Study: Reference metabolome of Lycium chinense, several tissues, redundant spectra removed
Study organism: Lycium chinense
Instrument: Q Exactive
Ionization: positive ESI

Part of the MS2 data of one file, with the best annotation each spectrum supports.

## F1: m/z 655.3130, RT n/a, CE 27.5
1. mz 433.2070 intens 48
2. mz 434.2112 intens 50
3. mz 435.2179 intens 84
4. mz 462.2032 intens 39 [C26H28N3O5+]
5. mz 463.2129 intens 39
6. mz 521.2572 intens 106 [C32H33N4O3+]
7. mz 549.2504 intens 173 [C33H33N4O4+]
8. mz 595.2937 intens 83 [C35H39N4O5+ (C2H4O2 lost)]
9. mz 609.2708 intens 101 [C35H37N4O6+ (C2H6O lost)]
10. mz 655.3129 intens 999 [C37H43N4O7+ (precursor)]
Call: Ion C37H43N4O7+, likely [M+H]+ of C37H42N4O7; structure open. Likely class: Tetrapyrroles and derivatives.

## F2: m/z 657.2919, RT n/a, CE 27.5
1. mz 423.2185 intens 219
2. mz 495.2359 intens 161
3. mz 508.2484 intens 144
4. mz 510.2646 intens 119 [C33H36NO4+]
5. mz 537.2508 intens 219
6. mz 553.2855 intens 126 [C35H39NO5+•]
7. mz 581.2761 intens 302 [C34H37N4O5+ (C2H4O3 lost)]
8. mz 597.2713 intens 602 [C34H37N4O6+ (C2H4O2 lost)]
9. mz 613.3024 intens 759 [C35H41N4O6+ (CO2 lost)]
10. mz 625.2658 intens 999 [C35H37N4O7+ (CH4O lost)]
Call: Ion C36H41N4O8+, likely [M+H]+ of C36H40N4O8; structure open. Likely class: Tetrapyrroles and derivatives.

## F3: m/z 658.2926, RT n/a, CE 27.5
1. mz 85.0292 intens 71 [C4H5O2+]
2. mz 91.0550 intens 89 [C7H7+]
3. mz 93.0704 intens 64 [C7H9+]
4. mz 99.0082 intens 108 [C4H3O3+]
5. mz 133.1014 intens 180 [C10H13+]
6. mz 161.0963 intens 124 [C11H13O+]
7. mz 179.1067 intens 68 [C11H15O2+]
8. mz 189.0912 intens 70 [C12H13O2+]
9. mz 225.1126 intens 106 [C12H17O4+]
10. mz 299.1491 intens 999 [C15H23O6+]
Call: Ion C27H48NO17+, likely [M+NH4]+ of C27H44O17; structure open.

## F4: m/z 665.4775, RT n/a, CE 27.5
1. mz 79.0550 intens 571 [C6H7+]
2. mz 81.0706 intens 944 [C6H9+]
3. mz 93.0705 intens 767 [C7H9+]
4. mz 95.0862 intens 999 [C7H11+]
5. mz 105.0704 intens 747 [C8H9+]
6. mz 107.0861 intens 666 [C8H11+]
7. mz 109.1017 intens 604 [C8H13+]
8. mz 119.0859 intens 681 [C9H11+]
9. mz 121.1016 intens 553 [C9H13+]
10. mz 665.4774 intens 823 [C42H65O6+ (precursor)]
Call: The ion is C42H65O6+.

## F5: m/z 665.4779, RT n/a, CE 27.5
1. mz 67.0551 intens 596 [C5H7+]
2. mz 81.0706 intens 999 [C6H9+]
3. mz 93.0705 intens 819 [C7H9+]
4. mz 95.0862 intens 916 [C7H11+]
5. mz 105.0704 intens 691 [C8H9+]
6. mz 107.0860 intens 728 [C8H11+]
7. mz 109.1016 intens 649 [C8H13+]
8. mz 119.0859 intens 789 [C9H11+]
9. mz 121.1016 intens 560 [C9H13+]
10. mz 665.4777 intens 676 [C42H65O6+ (precursor)]
Call: The ion is C42H65O6+.

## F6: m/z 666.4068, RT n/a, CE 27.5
1. mz 69.0707 intens 608 [C5H9+]
2. mz 81.0706 intens 820 [C6H9+]
3. mz 83.0863 intens 466 [C6H11+]
4. mz 93.0704 intens 330 [C7H9+]
5. mz 95.0862 intens 999 [C7H11+]
6. mz 107.0861 intens 355 [C8H11+]
7. mz 109.1017 intens 741 [C8H13+]
8. mz 123.1171 intens 570 [C9H15+]
9. mz 261.2577 intens 361 [C19H33+]
10. mz 289.2530 intens 760 [C20H33O+]
Call: Ion C32H60NO13+, likely [M+NH4]+ of C32H56O13; structure open.

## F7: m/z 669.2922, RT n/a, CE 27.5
1. mz 445.2024 intens 143
2. mz 459.2216 intens 126 [C32H29NO2+•]
3. mz 460.2278 intens 205 [C32H30NO2+]
4. mz 518.1923 intens 194 [C28H28N3O7+]
5. mz 531.2411 intens 132
6. mz 561.2501 intens 645
7. mz 587.2281 intens 136 [C32H33N3O8+•]
8. mz 605.2399 intens 999 [C35H33N4O6+ (C2H8O2 lost)]
9. mz 609.2713 intens 138 [C35H37N4O6+ (C2H4O2 lost)]
10. mz 637.2663 intens 521 [C36H37N4O7+ (CH4O lost)]
Call: Ion C37H41N4O8+, likely [M+H]+ of C37H40N4O8; structure open. Likely class: Tetrapyrroles and derivatives.

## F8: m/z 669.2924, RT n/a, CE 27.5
1. mz 202.0501 intens 109 [C11H8NO3+]
2. mz 234.0766 intens 128 [C12H12NO4+]
3. mz 521.2193 intens 95
4. mz 561.2518 intens 112
5. mz 563.2297 intens 106 [C33H31N4O5+]
6. mz 605.2420 intens 90 [C35H33N4O6+ (C2H8O2 lost)]
7. mz 619.2556 intens 466 [C36H35N4O6+ (CH6O2 lost)]
8. mz 637.2654 intens 719 [C36H37N4O7+ (CH4O lost)]
9. mz 651.2817 intens 999 [C37H39N4O7+ (H2O lost)]
10. mz 669.2879 intens 137 [C37H41N4O8+ (precursor)]
Call: Ion C37H41N4O8+, likely [M+H]+ of C37H40N4O8; structure open. Likely class: Tetrapyrroles and derivatives.
Ranked candidates for C37H40N4O8 [M+H]+: C=Cc1c(C)c2cc3nc(c4c5nc(cc6[nH]c(cc1[nH]2)c(C)c6CC)C(C)=C5C(=O)OC4(O)C(=O)OC)C(CCC(=O)OCCO)C3C (10%) | none of these (90%)

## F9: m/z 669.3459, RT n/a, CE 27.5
1. mz 70.0660 intens 19
2. mz 489.2821 intens 114 [C26H42NaO7+]
3. mz 491.2982 intens 288 [C26H44NaO7+]
4. mz 492.3029 intens 13
5. mz 669.3459 intens 999 [C32H54NaO13+ (precursor)]
Call: Ion C32H54NaO13+, likely [M+Na]+ of C32H54O13; structure open.
Ranked candidates for C32H54O13 [M+Na]+: Lyciumoside VIII, C=CC(C)(CCC=C(C)CCC=C(C)C(O)CC=C(C)COC1OC(CO)C(O)C(O)C1O)OC1OC(CO)C(O)C(O)C1O (10%) | none of these (90%)

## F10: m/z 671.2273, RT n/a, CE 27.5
1. mz 59.0501 intens 91 [C3H7O+]
2. mz 413.1761 intens 47
3. mz 427.1972 intens 40
4. mz 533.1742 intens 43
5. mz 565.1990 intens 59
6. mz 593.1953 intens 608 [C28H31F2N2O10+ (C2H6O3 lost)]
7. mz 621.1915 intens 137 [C29H31F2N2O11+ (CH6O2 lost)]
8. mz 653.2166 intens 999 [C30H35F2N2O12+ (H2O lost)]
9. mz 654.2233 intens 41
Call: Formula C30H36F2N2O13 ([M+H]+), rings plus double bonds: 13. No structure assigned.

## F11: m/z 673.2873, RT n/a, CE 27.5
1. mz 95.0862 intens 143 [C7H11+]
2. mz 569.2740 intens 164
3. mz 594.2488 intens 211
4. mz 595.2555 intens 999 [C34H35N4O6+ (C2H6O3 lost)]
5. mz 609.2706 intens 530
6. mz 611.2866 intens 227 [C35H39N4O6+ (CH2O3 lost)]
7. mz 629.2974 intens 932 [C35H41N4O7+ (CO2 lost)]
8. mz 631.2733 intens 148
9. mz 655.2748 intens 253
10. mz 673.2865 intens 770 [C36H41N4O9+ (precursor)]
Call: Ion C36H41N4O9+, likely [M+H]+ of C36H40N4O9; structure open. Likely class: Tetrapyrroles and derivatives.

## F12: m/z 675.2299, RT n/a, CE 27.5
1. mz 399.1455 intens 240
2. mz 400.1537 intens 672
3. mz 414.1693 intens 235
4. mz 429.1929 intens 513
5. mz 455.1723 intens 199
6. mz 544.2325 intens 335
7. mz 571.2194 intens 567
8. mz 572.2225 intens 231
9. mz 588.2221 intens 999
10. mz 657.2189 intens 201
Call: No confident match or formula.

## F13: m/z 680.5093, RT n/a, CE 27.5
1. mz 67.0550 intens 199 [C5H7+]
2. mz 69.0707 intens 109 [C5H9+]
3. mz 79.0550 intens 110 [C6H7+]
4. mz 81.0706 intens 343 [C6H9+]
5. mz 95.0862 intens 135 [C7H11+]
6. mz 137.0598 intens 999 [C8H9O2+]
7. mz 277.1801 intens 518 [C17H25O3+]
8. mz 337.2737 intens 253 [C21H37O3+]
9. mz 351.2174 intens 171 [C20H31O5+]
10. mz 613.4467 intens 605 [C38H61O6+ (CH9NO2 lost)]
Call: Ion C39H70NO8+, likely [M+NH4]+ of C39H66O8; structure open.

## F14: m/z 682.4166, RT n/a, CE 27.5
1. mz 67.0551 intens 527 [C5H7+]
2. mz 79.0549 intens 406 [C6H7+]
3. mz 81.0706 intens 339 [C6H9+]
4. mz 91.0548 intens 921 [C7H7+]
5. mz 93.0705 intens 349 [C7H9+]
6. mz 105.0704 intens 390 [C8H9+]
7. mz 133.1013 intens 888 [C10H13+]
8. mz 253.1437 intens 579 [C14H21O4+]
9. mz 307.2268 intens 999 [C19H31O3+]
10. mz 485.3263 intens 643 [C30H45O5+]
Call: Ion C36H60NO11+, likely [M+NH4]+ of C36H56O11; structure open.

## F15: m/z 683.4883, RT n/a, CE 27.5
1. mz 67.0551 intens 569
2. mz 81.0706 intens 999 [C6H9+]
3. mz 93.0705 intens 733 [C7H9+]
4. mz 95.0861 intens 950 [C7H11+]
5. mz 105.0704 intens 628 [C8H9+]
6. mz 107.0860 intens 670 [C8H11+]
7. mz 109.1016 intens 595 [C8H13+]
8. mz 119.0859 intens 582 [C9H11+]
9. mz 121.1015 intens 506 [C9H13+]
10. mz 133.1014 intens 479 [C10H13+]
Call: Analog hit: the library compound | CC(=O)OCC1(C)C(OC(C)=O)CCC2(C)CC3CCC4C(=CC(=O)C5C(C)(C)C(OC(C)=O)CCC45C)CC3(C)CC21 | [M+H]+ | delta +84.0939 | +C6H12. 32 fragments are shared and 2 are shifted. Likely C42H66O7, observed as [M+H]+. The scaffold is a hypothesis.

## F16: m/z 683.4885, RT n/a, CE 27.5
1. mz 67.0551 intens 599
2. mz 79.0550 intens 523 [C6H7+]
3. mz 81.0706 intens 999 [C6H9+]
4. mz 93.0705 intens 744 [C7H9+]
5. mz 95.0862 intens 746 [C7H11+]
6. mz 105.0704 intens 539 [C8H9+]
7. mz 107.0860 intens 713 [C8H11+]
8. mz 109.1017 intens 533 [C8H13+]
9. mz 119.0859 intens 581 [C9H11+]
10. mz 121.1014 intens 539 [C9H13+]
Call: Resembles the [M+H]+ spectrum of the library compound (CC(=O)OCC1(C)C(OC(C)=O)CCC2(C)CC3CCC4C(=CC(=O)C5C(C)(C)C(OC(C)=O)CCC45C)CC3(C)CC21, m/z 599.3942); the precursor differs by +C6H12. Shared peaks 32, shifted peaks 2. Ion C42H67O7+, neutral C42H66O7. The formula is firmer than the structure.

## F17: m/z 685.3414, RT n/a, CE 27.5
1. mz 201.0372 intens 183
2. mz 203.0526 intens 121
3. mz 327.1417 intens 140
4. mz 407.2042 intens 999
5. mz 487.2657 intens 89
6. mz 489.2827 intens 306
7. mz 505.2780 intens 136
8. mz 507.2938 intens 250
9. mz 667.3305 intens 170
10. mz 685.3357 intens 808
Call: Unknown.

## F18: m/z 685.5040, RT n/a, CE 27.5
1. mz 67.0551 intens 580 [C5H7+]
2. mz 81.0706 intens 999 [C6H9+]
3. mz 91.0548 intens 331 [C7H7+]
4. mz 93.0706 intens 601 [C7H9+]
5. mz 95.0861 intens 730 [C7H11+]
6. mz 105.0704 intens 495 [C8H9+]
7. mz 107.0860 intens 565 [C8H11+]
8. mz 109.1016 intens 504 [C8H13+]
9. mz 119.0860 intens 493 [C9H11+]
10. mz 121.1015 intens 456 [C9H13+]
Call: Level 4: C42H68O7 | [M+H]+.

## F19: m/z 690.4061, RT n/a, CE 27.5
1. mz 67.0551 intens 412 [C5H7+]
2. mz 81.0706 intens 999 [C6H9+]
3. mz 85.0291 intens 496 [C4H5O2+]
4. mz 93.0705 intens 680 [C7H9+]
5. mz 95.0861 intens 897 [C7H11+]
6. mz 105.0704 intens 587 [C8H9+]
7. mz 107.0860 intens 755 [C8H11+]
8. mz 109.1016 intens 671 [C8H13+]
9. mz 119.0859 intens 673 [C9H11+]
10. mz 121.1015 intens 602 [C9H13+]
Call: Ion C34H60NO13+, likely [M+NH4]+ of C34H56O13; structure open. Likely class: Prenol lipids.

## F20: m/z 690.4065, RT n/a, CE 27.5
1. mz 81.0706 intens 999 [C6H9+]
2. mz 85.0291 intens 450 [C4H5O2+]
3. mz 93.0705 intens 693 [C7H9+]
4. mz 95.0861 intens 807 [C7H11+]
5. mz 105.0704 intens 602 [C8H9+]
6. mz 107.0860 intens 800 [C8H11+]
7. mz 109.1016 intens 655 [C8H13+]
8. mz 119.0859 intens 619 [C9H11+]
9. mz 121.1015 intens 514 [C9H13+]
10. mz 271.2423 intens 403 [C20H31+]
Call: Ion C34H60NO13+, likely [M+NH4]+ of C34H56O13; structure open.

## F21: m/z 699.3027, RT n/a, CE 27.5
1. mz 134.0604 intens 96 [C8H8NO+]
2. mz 136.0621 intens 231
3. mz 592.2311 intens 107 [C31H34N3O9+]
4. mz 617.2411 intens 142 [C36H33N4O6+ (C2H10O3 lost)]
5. mz 635.2527 intens 86 [C36H35N4O7+ (C2H8O2 lost)]
6. mz 639.2786 intens 70
7. mz 649.2674 intens 166 [C37H37N4O7+ (CH6O2 lost)]
8. mz 667.2772 intens 999 [C37H39N4O8+ (CH4O lost)]
9. mz 668.2834 intens 91
10. mz 699.3037 intens 440 [C38H43N4O9+ (precursor)]
Call: Ion C38H43N4O9+, likely [M+H]+ of C38H42N4O9; structure open. Likely class: Tetrapyrroles and derivatives.
Ranked candidates for C38H42N4O9 [M+H]+: COC(=O)CCC1=C(CC(=O)OC)c2cc3[nH]c(cc4nc(cc5[nH]c(cc1n2)c(CCC(=O)OC)c5CC(=O)OC)C(C)(C)C4=O)c(C)c3C (8%) | COC(=O)CCC1=C(CC(=O)OC)c2cc3[nH]c(cc4nc(cc5[nH]c(cc1n2)c(CCC(=O)OC)c5CC(=O)OC)C(=O)C4(C)C)c(C)c3C (6%) | none of these (86%)

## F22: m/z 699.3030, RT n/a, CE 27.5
1. mz 209.1080 intens 94 [C14H13N2+]
2. mz 223.1231 intens 132 [C15H15N2+]
3. mz 224.0943 intens 76
4. mz 225.1392 intens 141 [C15H17N2+]
5. mz 251.1183 intens 101 [C16H15N2O+]
6. mz 253.1337 intens 174 [C16H17N2O+]
7. mz 573.2500 intens 84
8. mz 617.2402 intens 675 [C36H33N4O6+ (C2H10O3 lost)]
9. mz 649.2664 intens 744 [C37H37N4O7+ (CH6O2 lost)]
10. mz 667.2769 intens 999 [C37H39N4O8+ (CH4O lost)]
Call: Ion C38H43N4O9+, likely [M+H]+ of C38H42N4O9; structure open. Likely class: Tetrapyrroles and derivatives.

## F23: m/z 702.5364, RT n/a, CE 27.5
1. mz 57.0708 intens 326 [C4H9+]
2. mz 71.0864 intens 270 [C5H11+]
3. mz 73.0656 intens 97 [C4H9O+]
4. mz 85.1019 intens 160 [C6H13+]
5. mz 87.0447 intens 91 [C4H7O2+]
6. mz 89.0604 intens 999 [C4H9O2+]
7. mz 117.0913 intens 76 [C6H13O2+]
8. mz 133.0861 intens 502 [C6H13O3+]
9. mz 177.1124 intens 191 [C8H17O4+]
10. mz 184.0737 intens 149 [C9H12O4+•]
Call: Ion C35H76NO12+, likely [M+NH4]+ of C35H72O12; structure open. Likely class: Organooxygen compounds.
Ranked candidates for C35H72O12 [M+NH4]+: CCCCCCCCCCCCCOCCOCCOCCOCCOCCOCCOCCOCCOCCOCCOCCO (30%) | CC(C)CCCCCCCCCCOCCOCCOCCOCCOCCOCCOCCOCCOCCOCCOCCO (8%) | none of these (62%)

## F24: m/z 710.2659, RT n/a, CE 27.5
1. mz 89.0392 intens 103 [C7H5+]
2. mz 117.0339 intens 304 [C8H5O+]
3. mz 140.0708 intens 127 [C7H10NO2+]
4. mz 145.0286 intens 711 [C9H5O2+]
5. mz 149.0600 intens 116 [C9H9O2+]
6. mz 158.0814 intens 109 [C7H12NO3+]
7. mz 176.0919 intens 105 [C7H14NO4+]
8. mz 177.0548 intens 999 [C10H9O3+]
9. mz 179.0703 intens 89 [C10H11O3+]
10. mz 194.0576 intens 117 [C10H10O4+•]
Call: The ion is C33H44NO16+.

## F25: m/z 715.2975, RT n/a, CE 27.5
1. mz 184.0739 intens 42
2. mz 409.2036 intens 45
3. mz 437.1993 intens 33 [C27H25N4O2+]
4. mz 449.1985 intens 30
5. mz 565.2493 intens 35
6. mz 593.2411 intens 32
7. mz 625.2663 intens 34 [C35H37N4O7+ (C3H6O3 lost)]
8. mz 683.2709 intens 467 [C37H39N4O9+ (CH4O lost)]
9. mz 684.2769 intens 38
10. mz 715.2977 intens 999 [C38H43N4O10+ (precursor)]
Call: Ion C38H43N4O10+, likely [M+H]+ of C38H42N4O10; structure open. Likely class: Tetrapyrroles and derivatives.
Ranked candidates for C38H42N4O10 [M+H]+: COC(=O)CCc1c(C)c2cc3nc(cc4nc(cc5[nH]c(cc1[nH]2)c(CCC(=O)OC)c5C)C(C)(CC(=O)OC)C4=O)C(C)(CC(=O)OC)C3=O (13%) | COC(=O)CCc1c(CC(=O)OC)c2cc3nc(cc4nc(cc5[nH]c(cc1[nH]2)c(CCC(=O)OC)c5CC(=O)OC)C(C)(C)C4=O)C(C)(C)C3=O (4%) | COC(=O)CCc1c(CC(=O)OC)c2cc3nc(cc4nc(cc5[nH]c(cc1[nH]2)c(CCC(=O)OC)c5CC(=O)OC)C(C)(C)C4=O)C(=O)C3(C)C (3%) | none of these (80%)

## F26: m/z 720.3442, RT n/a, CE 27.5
1. mz 81.0707 intens 112 [C6H9+]
2. mz 91.0549 intens 147 [C7H7+]
3. mz 99.0082 intens 148 [C4H3O3+]
4. mz 105.0705 intens 112 [C8H9+]
5. mz 133.1015 intens 287 [C10H13+]
6. mz 161.0964 intens 168 [C11H13O+]
7. mz 179.1069 intens 106 [C11H15O2+]
8. mz 225.1122 intens 110 [C12H17O4+]
9. mz 299.1492 intens 999 [C15H23O6+]
10. mz 523.2546 intens 471 [C27H39O10+]
Call: Ion C33H54NO16+, likely [M+NH4]+ of C33H50O16; structure open.

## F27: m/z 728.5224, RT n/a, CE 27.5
1. mz 60.0817 intens 63 [C3H10N+]
2. mz 86.0971 intens 284 [C5H12N+]
3. mz 125.0001 intens 210 [C2H6O4P+]
4. mz 184.0734 intens 999 [C5H15NO4P+]
Call: Level 3: PC 32:3 | C40H74NO8P | [M+H]+. Sum composition; the individual chains are not resolved.

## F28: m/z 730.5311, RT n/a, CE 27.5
1. mz 57.0708 intens 306 [C4H9+]
2. mz 59.0500 intens 107 [C3H7O+]
3. mz 71.0863 intens 274 [C5H11+]
4. mz 73.0656 intens 86 [C4H9O+]
5. mz 85.1019 intens 157 [C6H13+]
6. mz 87.0447 intens 191 [C4H7O2+]
7. mz 89.0603 intens 452 [C4H9O2+]
8. mz 103.0395 intens 999 [C4H7O3+]
9. mz 133.0861 intens 170 [C6H13O3+]
10. mz 147.0653 intens 97 [C6H11O4+]
Call: Ion C36H76NO13+, likely [M+NH4]+ of C36H72O13; structure open. Likely class: Carboxylic acids and derivatives.
Ranked candidates for C36H72O13 [M+NH4]+: CCCCCCCCCCCCCCOCCOCCOCCOCCOCCOCCOCCOCCOCCOCCOCC(=O)O (30%) | CCCCCCCCCCOCCOCCOCCOCCOCCOCCOCCOCCOCCOCCOCC(=O)OC(C)(C)C (14%) | none of these (56%)

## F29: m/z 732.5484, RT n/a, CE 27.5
1. mz 57.0708 intens 328 [C4H9+]
2. mz 71.0864 intens 281 [C5H11+]
3. mz 73.0656 intens 103 [C4H9O+]
4. mz 81.0707 intens 66 [C6H9+]
5. mz 85.1019 intens 164 [C6H13+]
6. mz 87.0448 intens 105 [C4H7O2+]
7. mz 89.0604 intens 999 [C4H9O2+]
8. mz 117.0914 intens 92 [C6H13O2+]
9. mz 133.0862 intens 517 [C6H13O3+]
10. mz 177.1124 intens 203 [C8H17O4+]
Call: Ion C36H78NO13+, likely [M+NH4]+ of C36H74O13; structure open. Likely class: Organooxygen compounds.
Ranked candidates for C36H74O13 [M+NH4]+: CCCCCCCCCCCCOCCOCCOCCOCCOCCOCCOCCOCCOCCOCCOCCOCCO (46%) | none of these (54%)

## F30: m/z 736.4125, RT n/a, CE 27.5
1. mz 81.0707 intens 999 [C6H9+]
2. mz 85.0291 intens 446 [C4H5O2+]
3. mz 93.0705 intens 490 [C7H9+]
4. mz 95.0862 intens 589 [C7H11+]
5. mz 107.0861 intens 498 [C8H11+]
6. mz 109.1017 intens 487 [C8H13+]
7. mz 121.1015 intens 636 [C9H13+]
8. mz 149.1328 intens 670 [C11H17+]
9. mz 163.1484 intens 474 [C12H19+]
10. mz 291.2686 intens 586 [C20H35O+]
Call: Ion C35H62NO15+, likely [M+NH4]+ of C35H58O15; structure open.

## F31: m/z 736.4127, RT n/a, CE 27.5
1. mz 81.0706 intens 999 [C6H9+]
2. mz 85.0291 intens 410 [C4H5O2+]
3. mz 93.0705 intens 427 [C7H9+]
4. mz 95.0861 intens 623 [C7H11+]
5. mz 107.0860 intens 477 [C8H11+]
6. mz 109.1016 intens 480 [C8H13+]
7. mz 121.1015 intens 528 [C9H13+]
8. mz 149.1327 intens 522 [C11H17+]
9. mz 163.1482 intens 436 [C12H19+]
10. mz 291.2684 intens 447 [C20H35O+]
Call: Ion C35H62NO15+, likely [M+NH4]+ of C35H58O15; structure open.

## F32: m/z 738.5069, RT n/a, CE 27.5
1. mz 55.0551 intens 95 [C4H7+]
2. mz 67.0551 intens 367 [C5H7+]
3. mz 79.0549 intens 211 [C6H7+]
4. mz 81.0706 intens 323 [C6H9+]
5. mz 91.0549 intens 119 [C7H7+]
6. mz 93.0705 intens 226 [C7H9+]
7. mz 95.0861 intens 270 [C7H11+]
8. mz 304.2637 intens 101 [C20H34NO+]
9. mz 306.2791 intens 155 [C20H36NO+]
10. mz 597.4880 intens 999
Call: Lipid: PE 36:5 (C41H72NO8P, [M+H]+).

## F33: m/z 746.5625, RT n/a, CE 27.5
1. mz 57.0708 intens 321 [C4H9+]
2. mz 71.0864 intens 281 [C5H11+]
3. mz 73.0657 intens 100 [C4H9O+]
4. mz 85.1019 intens 163 [C6H13+]
5. mz 87.0448 intens 120 [C4H7O2+]
6. mz 89.0604 intens 999 [C4H9O2+]
7. mz 117.0915 intens 76 [C6H13O2+]
8. mz 133.0861 intens 519 [C6H13O3+]
9. mz 177.1124 intens 199 [C8H17O4+]
10. mz 184.0735 intens 262 [C9H12O4+•]
Call: Ion C37H80NO13+, likely [M+NH4]+ of C37H76O13; structure open.
Ranked candidates for C37H76O13 [M+NH4]+: CCCCCCCCCCCCCOCCOCCOCCOCCOCCOCCOCCOCCOCCOCCOCCOCCO (30%) | CC(C)CCCCCCCCCCOCCOCCOCCOCCOCCOCCOCCOCCOCCOCCOCCOCCO (6%) | none of these (64%)

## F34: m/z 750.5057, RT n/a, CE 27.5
1. mz 60.0817 intens 64 [C3H10N+]
2. mz 71.0738 intens 42
3. mz 86.0971 intens 330 [C5H12N+]
4. mz 98.9847 intens 44 [H4O4P+]
5. mz 125.0001 intens 242 [C2H6O4P+]
6. mz 184.0735 intens 999 [C5H15NO4P+]
Call: Lipid: PC 34:6 (C42H72NO8P, [M+H]+).

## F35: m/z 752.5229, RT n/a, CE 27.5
1. mz 60.0817 intens 63 [C3H10N+]
2. mz 86.0971 intens 320 [C5H12N+]
3. mz 98.9847 intens 40 [H4O4P+]
4. mz 125.0002 intens 226 [C2H6O4P+]
5. mz 184.0736 intens 999 [C5H15NO4P+]
Call: Level 3: PC 34:5 | C42H74NO8P | [M+H]+. Only the total of carbons and double bonds is known.

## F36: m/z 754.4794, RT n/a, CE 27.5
1. mz 59.0500 intens 999 [C3H7O+]
2. mz 73.0656 intens 79 [C4H9O+]
3. mz 87.0447 intens 186 [C4H7O2+]
4. mz 89.0603 intens 925 [C4H9O2+]
5. mz 103.0758 intens 865 [C5H11O2+]
6. mz 117.0914 intens 72 [C6H13O2+]
7. mz 131.0704 intens 46 [C6H11O3+]
8. mz 133.0861 intens 543 [C6H13O3+]
9. mz 147.1017 intens 356 [C7H15O3+]
10. mz 177.1124 intens 174 [C8H17O4+]
Call: Ion C33H72NO17+, likely [M+NH4]+ of C33H68O17; structure open.
Ranked candidates for C33H68O17 [M+NH4]+: COCCOCCOCCOCCOCCOCCOCCOCCOCCOCCOCCOCCOCCOCCOCCOCCO (49%) | OCCCOCCOCCOCCOCCOCCOCCOCCOCCOCCOCCOCCOCCOCCOCCOCCO (6%) | none of these (45%)

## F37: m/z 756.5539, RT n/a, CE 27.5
1. mz 60.0816 intens 55 [C3H10N+]
2. mz 86.0971 intens 292 [C5H12N+]
3. mz 125.0001 intens 196 [C2H6O4P+]
4. mz 184.0734 intens 999 [C5H15NO4P+]
Call: phosphatidylcholine; PC 34:3; C42H78NO8P; [M+H]+.

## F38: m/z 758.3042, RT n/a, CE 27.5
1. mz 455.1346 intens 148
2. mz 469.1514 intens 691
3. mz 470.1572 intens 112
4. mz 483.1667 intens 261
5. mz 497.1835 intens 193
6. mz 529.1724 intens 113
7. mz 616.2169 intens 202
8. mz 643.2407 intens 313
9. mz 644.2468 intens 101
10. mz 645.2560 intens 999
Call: Unknown.
